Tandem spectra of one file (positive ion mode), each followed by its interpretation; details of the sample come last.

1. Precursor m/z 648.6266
264.2689:100[C18H34N+] 265.2709:36 281.1453:35 260.1650:30 282.2768:25[C18H36NO+] 413.2676:25 109.0975:23 263.1274:19 252.2697:17[C17H34N+] 538.3353:17 362.2309:16 648.6188:15 121.0652:14[C8H9O+] 235.1277:13 266.2760:12 115.0717:12 262.2548:12[C18H32N+] 299.1511:12
Call: Lipid: Cer 18:1;O2/24:1 (C42H81NO3, [M+H]+). Retention 9.8 min.

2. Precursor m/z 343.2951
240.2314:100[C15H30NO+] 183.1773:18 184.1795:15 163.1204:14 326.2974:12 109.1080:12 124.1092:11 261.0957:11 128.0622:11 133.1026:10[C10H13+] 158.9006:10 202.1154:9 146.1159:9 188.9581:9 194.0748:8 168.0211:8 95.0824:8 161.0982:7
Call: Ion formula C19H39N2O3+; adduct and structure open. Likely class: Carboxylic acids and derivatives. Estimated probability 0.97. Retention 5.4 min.

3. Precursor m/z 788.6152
184.0722:100[C5H15NO4P+] 185.0757:14 689.6444:13 605.5519:10[C39H73O4+] 183.8476:7 437.1916:6 786.5242:6 788.6108:6[C44H87NO8P+ (precursor)] 353.2827:6 410.2083:6 497.3158:5 613.5007:5 606.5404:5 164.0075:5 768.4550:5 190.1210:5 397.2353:5 786.6294:5
Call: PC 36:1, C44H86NO8P, [M+H]+; phosphatidylcholine by its class-specific fragments. Only the total of carbons and double bonds is known. Retention 8.0 min.

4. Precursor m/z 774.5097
774.5100:100[C44H73NO8P+ (precursor)] 184.0732:41[C5H15NO4P+] 772.4922:18 715.5021:12 714.4896:11[C42H69NO6P+ (C2H4O2 lost)] 712.4773:10 334.1568:10 772.6119:9 243.1384:9[C16H19O2+] 631.5770:9 449.2251:8 771.5131:8 117.0907:7[C6H13O2+] 251.1288:7[C14H19O4+] 124.9964:7 568.9642:7 389.2766:6 736.5290:6
Call: Level 3: PC 36:8 | C44H72NO8P | [M+H]+. Retention 10.1 min.

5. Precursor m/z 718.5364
577.5180:100[C37H69O4+] 184.0734:56[C5H15NO4P+] 578.5203:34 575.5015:31[C37H67O4+] 239.2355:13[C16H31O+] 576.5079:12[C33H71NO4P+] 579.5267:10 95.0842:10 265.2482:8 265.2534:7[C18H33O+] 185.0812:7[C9H13O4+] 523.4712:7[C33H63O4+] 609.3550:6 196.8034:6 49.8990:6 325.2664:6 423.2171:6[C19H36O8P+] 125.0030:6
Call: Ion formula C39H77NO8P+; adduct and structure open. Likely class: Glycerophospholipids. Estimated probability 0.99. Retention 10.1 min.

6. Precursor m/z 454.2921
313.2714:100[C19H37O3+] 314.2811:24 257.2491:22[C16H33O2+] 110.1110:16 282.2742:15 192.1272:14 117.0677:13 221.9490:13 290.1941:13 299.9012:13 113.0317:13 302.1844:13 350.2144:13 205.1019:12[C16H13+] 101.0562:12 151.1491:12[C11H19+] 191.1447:12[C13H19O+] 118.9573:11
Call: LPE 16:0, C21H44NO7P, [M+H]+; lysophosphatidylethanolamine by its class-specific fragments. Branching and the place of the chain on the backbone are not determined. Retention 6.6 min.

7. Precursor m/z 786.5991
184.0725:100[C5H15NO4P+] 185.0489:11 394.2303:10 605.5405:9 600.5311:8 464.9838:8 602.5812:8 87.8610:8 347.2742:8[C26H35+] 175.1105:8[C12H15O+] 145.1011:8[C11H13+] 115.0717:8 146.9796:8 782.5485:8 506.3598:7[C26H53NO6P+] 417.2354:7 335.1682:7 415.8114:7
Call: Ion formula C44H85NO8P+; adduct and structure open. Likely class: Glycerophospholipids. Estimated probability 0.93. Retention 8.0 min.

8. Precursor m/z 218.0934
145.0771:100[C9H9N2+ (C2H3NO2 lost)] 172.0859:80[C10H10N3+ (CH2O2 lost)] 172.0631:32 173.0684:22 132.0682:19 158.0731:17 173.0923:17 81.0462:17 118.0667:15 174.0985:15 147.0916:15[C9H11N2+ (C2HNO2 lost)] 131.0638:13 146.0799:12 157.0595:12 130.0928:11 159.0784:11 83.9701:9 133.0749:9[C8H9N2+ (C3H3NO2 lost)]
Call: Likely formula C11H11N3O2 ([M+H]+, ion C11H12N3O2+). Estimated probability 0.93. Retention 0.3 min.

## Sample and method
Organism listed for the study: Homo sapiens
Mass spectrometer: maXis
Study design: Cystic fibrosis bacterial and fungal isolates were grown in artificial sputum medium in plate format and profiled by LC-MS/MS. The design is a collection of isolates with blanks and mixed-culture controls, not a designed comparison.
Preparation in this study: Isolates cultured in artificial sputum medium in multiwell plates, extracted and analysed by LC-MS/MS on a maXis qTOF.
Medium: artificial sputum medium
Material: culture
Study: CF Strains ASM Media
